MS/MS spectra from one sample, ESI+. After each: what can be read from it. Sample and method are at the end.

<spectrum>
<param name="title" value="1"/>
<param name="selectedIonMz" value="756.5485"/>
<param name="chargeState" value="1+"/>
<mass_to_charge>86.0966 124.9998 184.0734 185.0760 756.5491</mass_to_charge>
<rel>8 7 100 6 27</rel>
<ann>"C5H12N+" "C2H6O4P+" "C5H15NO4P+" "" "C42H79NO8P+ (precursor)"</ann>
</spectrum>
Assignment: Likely formula C42H78NO8P ([M+H]+, ion C42H79NO8P+). Class: Glycerophospholipids. (p = 0.98). Eluted at 12.6 min. Energy setting: 15.

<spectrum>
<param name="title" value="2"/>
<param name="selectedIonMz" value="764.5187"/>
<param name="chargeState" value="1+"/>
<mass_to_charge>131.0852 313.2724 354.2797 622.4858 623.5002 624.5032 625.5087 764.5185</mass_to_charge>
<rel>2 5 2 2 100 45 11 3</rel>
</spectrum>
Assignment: [M+H]+ of PE 38:6, C43H74NO8P (rule-based lipid annotation). Eluted at 13.5 min. Energy setting: 15.

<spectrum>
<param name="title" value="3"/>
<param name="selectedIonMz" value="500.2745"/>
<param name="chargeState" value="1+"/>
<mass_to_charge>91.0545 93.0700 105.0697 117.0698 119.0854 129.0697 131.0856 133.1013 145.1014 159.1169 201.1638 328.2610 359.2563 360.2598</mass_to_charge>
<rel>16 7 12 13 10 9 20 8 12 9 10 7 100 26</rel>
<ann>"C7H7+" "C7H9+" "C8H9+" "C9H9+" "C9H11+" "C10H9+" "C10H11+" "C10H13+" "C11H13+" "C12H15+" "C15H21+" "" "" ""</ann>
</spectrum>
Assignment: Level 3: LPE 20:5 | C25H42NO7P | [M+H]+. Eluted at 8.2 min. Energy setting: 15.

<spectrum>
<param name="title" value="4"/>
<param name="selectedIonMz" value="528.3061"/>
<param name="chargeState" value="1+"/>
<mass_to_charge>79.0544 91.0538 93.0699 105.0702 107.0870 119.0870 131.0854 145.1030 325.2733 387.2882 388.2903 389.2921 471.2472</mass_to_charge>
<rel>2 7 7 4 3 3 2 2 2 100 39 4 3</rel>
<ann>"" "C7H7+" "C7H9+" "" "" "" "" "" "" "" "" "" ""</ann>
</spectrum>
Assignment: Lipid: LPE 22:5 (C27H46NO7P, [M+H]+). Eluted at 8.7 min. Energy setting: 15.

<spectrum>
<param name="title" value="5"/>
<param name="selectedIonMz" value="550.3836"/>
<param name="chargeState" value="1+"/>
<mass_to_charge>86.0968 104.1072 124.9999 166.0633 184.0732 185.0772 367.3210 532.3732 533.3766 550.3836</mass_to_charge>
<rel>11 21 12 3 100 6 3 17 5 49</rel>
<ann>"C5H12N+" "C5H14NO+" "C2H6O4P+" "" "C5H15NO4P+" "" "" "" "" "C28H57NO7P+ (precursor)"</ann>
</spectrum>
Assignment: Fragments are those of a lysophosphatidylcholine. Mass fits LPC 20:1, C28H56NO7P, as [M+H]+. Eluted at 9.6 min. Energy setting: 15.

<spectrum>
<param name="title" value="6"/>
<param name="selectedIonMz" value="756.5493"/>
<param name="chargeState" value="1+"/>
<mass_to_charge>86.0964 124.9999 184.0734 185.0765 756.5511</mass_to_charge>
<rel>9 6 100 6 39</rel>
<ann>"C5H12N+" "C2H6O4P+" "C5H15NO4P+" "" "C42H79NO8P+ (precursor)"</ann>
</spectrum>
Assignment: Fragments are those of a phosphatidylcholine. Mass fits PC 34:3, C42H78NO8P, as [M+H]+. Eluted at 13.3 min. Energy setting: 15.

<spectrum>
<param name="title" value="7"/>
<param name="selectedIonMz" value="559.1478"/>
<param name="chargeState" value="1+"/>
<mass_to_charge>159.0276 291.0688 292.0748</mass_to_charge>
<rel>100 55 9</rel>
<ann>"C5H4N4NaO+" "" ""</ann>
</spectrum>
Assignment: The ion is C20H24N8NaO10+. Class: Purine nucleosides. (p = 0.99). Eluted at 1.6 min. Energy setting: 15.

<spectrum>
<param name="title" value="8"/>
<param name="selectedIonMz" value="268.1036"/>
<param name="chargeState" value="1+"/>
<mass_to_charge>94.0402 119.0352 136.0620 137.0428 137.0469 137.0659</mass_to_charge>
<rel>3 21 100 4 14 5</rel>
<ann>"C4H4N3+" "C5H3N4+" "C5H6N5+ protonated adenine" "" "C5H5N4O+" ""</ann>
</spectrum>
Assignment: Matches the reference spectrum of Adenosine. Formula C10H13N5O4, ion [M+H]+, structure Nc1ncnc2c1ncn2C1OC(CO)C(O)C1O. Eluted at 1.7 min. Energy setting: 15.

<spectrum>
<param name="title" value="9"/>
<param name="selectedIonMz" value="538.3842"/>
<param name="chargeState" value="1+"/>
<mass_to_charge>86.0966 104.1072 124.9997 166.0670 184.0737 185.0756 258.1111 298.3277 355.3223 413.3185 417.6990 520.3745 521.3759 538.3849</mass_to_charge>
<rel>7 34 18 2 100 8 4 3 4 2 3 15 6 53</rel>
<ann>"C5H12N+" "C5H14NO+" "C2H6O4P+" "" "C5H15NO4P+" "" "" "" "C22H43O3+" "" "" "" "" "C27H57NO7P+ (precursor)"</ann>
</spectrum>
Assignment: Level 3: LPC 19:0 | C27H56NO7P | [M+H]+. The spectrum gives chain length, not branching or attachment site. Eluted at 9.9 min. Energy setting: 15.

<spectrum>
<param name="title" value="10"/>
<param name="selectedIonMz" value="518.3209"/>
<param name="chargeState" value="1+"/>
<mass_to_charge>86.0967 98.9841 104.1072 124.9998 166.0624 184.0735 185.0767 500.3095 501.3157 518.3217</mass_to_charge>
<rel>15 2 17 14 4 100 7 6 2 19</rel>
<ann>"C5H12N+" "" "C5H14NO+" "C2H6O4P+" "" "C5H15NO4P+" "" "" "" "C26H49NO7P+ (precursor)"</ann>
</spectrum>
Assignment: [M+H]+ of LPC 18:3, C26H48NO7P (rule-based lipid annotation). Eluted at 8.3 min. Energy setting: 15.

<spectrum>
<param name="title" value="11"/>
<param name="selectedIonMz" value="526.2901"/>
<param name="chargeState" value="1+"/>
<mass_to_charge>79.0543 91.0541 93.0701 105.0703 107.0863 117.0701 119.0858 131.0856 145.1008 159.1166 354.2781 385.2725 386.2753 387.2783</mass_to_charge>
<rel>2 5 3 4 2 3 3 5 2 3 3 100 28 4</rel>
<ann>"" "C7H7+" "" "C8H9+" "" "" "" "C10H11+" "" "" "" "" "" ""</ann>
</spectrum>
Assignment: LPE 22:6, C27H44NO7P, [M+H]+; lysophosphatidylethanolamine by its class-specific fragments. Eluted at 8.5 min. Energy setting: 15.

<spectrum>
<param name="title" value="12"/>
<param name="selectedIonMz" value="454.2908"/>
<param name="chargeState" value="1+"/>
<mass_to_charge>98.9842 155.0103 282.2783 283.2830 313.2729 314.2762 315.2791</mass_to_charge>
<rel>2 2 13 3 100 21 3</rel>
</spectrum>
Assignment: Level 3: LPE 16:0 | C21H44NO7P | [M+H]+. The spectrum gives chain length, not branching or attachment site. Eluted at 8.9 min. Energy setting: 15.

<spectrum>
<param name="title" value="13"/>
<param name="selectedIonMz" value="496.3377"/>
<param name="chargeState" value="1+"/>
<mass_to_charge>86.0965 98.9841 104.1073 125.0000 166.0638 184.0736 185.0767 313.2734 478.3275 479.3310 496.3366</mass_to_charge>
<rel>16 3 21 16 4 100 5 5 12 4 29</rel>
<ann>"C5H12N+" "" "C5H14NO+" "C2H6O4P+" "" "C5H15NO4P+" "" "C19H37O3+" "" "" "C24H51NO7P+ (precursor)"</ann>
</spectrum>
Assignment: Fragments are those of a lysophosphatidylcholine. Mass fits LPC 16:0, C24H50NO7P, as [M+H]+. Eluted at 9.0 min. Energy setting: 15.

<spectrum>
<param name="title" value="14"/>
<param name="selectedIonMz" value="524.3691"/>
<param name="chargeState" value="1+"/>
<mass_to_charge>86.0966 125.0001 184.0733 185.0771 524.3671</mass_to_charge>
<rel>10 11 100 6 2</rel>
<ann>"C5H12N+" "C2H6O4P+" "C5H15NO4P+" "" "C26H55NO7P+ (precursor)"</ann>
</spectrum>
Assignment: The ion is C26H55NO7P+. (p = 1.00). Eluted at 9.4 min. Energy setting: 15.

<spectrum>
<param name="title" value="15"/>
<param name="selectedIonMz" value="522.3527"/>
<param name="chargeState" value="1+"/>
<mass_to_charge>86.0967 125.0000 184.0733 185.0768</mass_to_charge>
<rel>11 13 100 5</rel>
<ann>"C5H12N+" "C2H6O4P+" "C5H15NO4P+" ""</ann>
</spectrum>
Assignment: The ion is C26H53NO7P+. (p = 1.00). Eluted at 8.9 min. Energy setting: 15.

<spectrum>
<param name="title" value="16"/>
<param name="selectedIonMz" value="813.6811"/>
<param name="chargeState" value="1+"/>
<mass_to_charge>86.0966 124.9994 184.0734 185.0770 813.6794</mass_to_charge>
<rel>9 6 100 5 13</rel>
<ann>"C5H12N+" "C2H6O4P+" "C5H15NO4P+" "" "C47H94N2O6P+ (precursor)"</ann>
</spectrum>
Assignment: Lipid SM 42:2;O2 (C47H93N2O6P, [M+H]+); chains and positions are not fixed. (p = 0.99). Eluted at 9.4 min. Energy setting: 15.

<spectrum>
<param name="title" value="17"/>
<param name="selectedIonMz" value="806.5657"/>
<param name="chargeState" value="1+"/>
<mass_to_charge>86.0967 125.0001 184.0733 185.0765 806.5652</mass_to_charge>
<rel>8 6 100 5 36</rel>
<ann>"C5H12N+" "C2H6O4P+" "C5H15NO4P+" "" "C46H81NO8P+ (precursor)"</ann>
</spectrum>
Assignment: Lipid PC 38:6 (C46H80NO8P, [M+H]+); chains and positions are not fixed. (p = 0.97). Eluted at 12.8 min. Energy setting: 15.

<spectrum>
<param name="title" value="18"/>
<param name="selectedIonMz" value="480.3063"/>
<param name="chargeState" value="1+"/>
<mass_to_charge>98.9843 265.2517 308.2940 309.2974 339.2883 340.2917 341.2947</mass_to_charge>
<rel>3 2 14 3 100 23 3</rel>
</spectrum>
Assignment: Level 3: LPE 18:1 | C23H46NO7P | [M+H]+. Double-bond position and branching are not determined. Eluted at 9.1 min. Energy setting: 15.

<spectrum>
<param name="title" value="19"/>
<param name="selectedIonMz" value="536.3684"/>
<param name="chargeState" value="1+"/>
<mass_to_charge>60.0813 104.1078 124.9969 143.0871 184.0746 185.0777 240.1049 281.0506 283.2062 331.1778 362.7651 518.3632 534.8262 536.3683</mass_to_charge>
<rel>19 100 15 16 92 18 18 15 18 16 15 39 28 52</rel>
<ann>"C3H10N+" "C5H14NO+" "" "" "" "" "" "" "C20H27O+" "" "" "" "" "C27H55NO7P+ (precursor)"</ann>
</spectrum>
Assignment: Lipid: LPC 19:1 (C27H54NO7P, [M+H]+). Eluted at 9.4 min. Energy setting: 15.

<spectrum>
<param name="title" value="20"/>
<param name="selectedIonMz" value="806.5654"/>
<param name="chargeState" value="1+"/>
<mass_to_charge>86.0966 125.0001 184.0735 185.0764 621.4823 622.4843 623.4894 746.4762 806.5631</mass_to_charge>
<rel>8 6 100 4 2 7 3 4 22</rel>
<ann>"C5H12N+" "C2H6O4P+" "C5H15NO4P+" "" "" "C40H64NO4+" "" "" "C46H81NO8P+ (precursor)"</ann>
</spectrum>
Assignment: Fragments are those of a phosphatidylcholine. Mass fits PC 38:6, C46H80NO8P, as [M+H]+. Sum composition; the individual chains are not resolved. Eluted at 13.3 min. Energy setting: 15.

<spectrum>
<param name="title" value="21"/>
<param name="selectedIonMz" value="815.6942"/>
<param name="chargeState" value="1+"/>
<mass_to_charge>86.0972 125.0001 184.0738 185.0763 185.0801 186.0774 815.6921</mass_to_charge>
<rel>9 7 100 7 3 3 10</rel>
<ann>"C5H12N+" "C2H6O4P+" "C5H15NO4P+" "" "" "" "C47H96N2O6P+ (precursor)"</ann>
</spectrum>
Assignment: Fragments are those of a sphingomyelin. Mass fits SM 42:1;O2, C47H95N2O6P, as [M+H]+. Eluted at 9.4 min. Energy setting: 15.

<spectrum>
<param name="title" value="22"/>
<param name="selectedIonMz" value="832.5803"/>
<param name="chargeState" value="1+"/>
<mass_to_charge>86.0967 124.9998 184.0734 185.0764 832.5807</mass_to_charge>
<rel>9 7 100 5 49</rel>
<ann>"C5H12N+" "C2H6O4P+" "C5H15NO4P+" "" "C48H83NO8P+ (precursor)"</ann>
</spectrum>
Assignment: Likely formula C48H82NO8P ([M+H]+, ion C48H83NO8P+). (p = 0.99). Eluted at 12.6 min. Energy setting: 15.

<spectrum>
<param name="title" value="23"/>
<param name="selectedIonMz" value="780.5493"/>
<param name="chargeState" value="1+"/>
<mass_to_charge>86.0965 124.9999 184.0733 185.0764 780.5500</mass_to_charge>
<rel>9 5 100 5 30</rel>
<ann>"C5H12N+" "C2H6O4P+" "C5H15NO4P+" "" "C44H79NO8P+ (precursor)"</ann>
</spectrum>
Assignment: Likely formula C44H78NO8P ([M+H]+, ion C44H79NO8P+). Class: Glycerophospholipids. (p = 1.00). Eluted at 12.6 min. Energy setting: 15.

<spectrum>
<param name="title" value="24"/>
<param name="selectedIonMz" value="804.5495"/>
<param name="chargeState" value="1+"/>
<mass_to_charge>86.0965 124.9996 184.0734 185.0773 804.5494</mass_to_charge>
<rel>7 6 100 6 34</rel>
<ann>"C5H12N+" "C2H6O4P+" "C5H15NO4P+" "" "C46H79NO8P+ (precursor)"</ann>
</spectrum>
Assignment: Fragments are those of a phosphatidylcholine. Mass fits PC 38:7, C46H78NO8P, as [M+H]+. Eluted at 11.8 min. Energy setting: 15.

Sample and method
Mass spectrometer: Waters SYNAPT G2-S
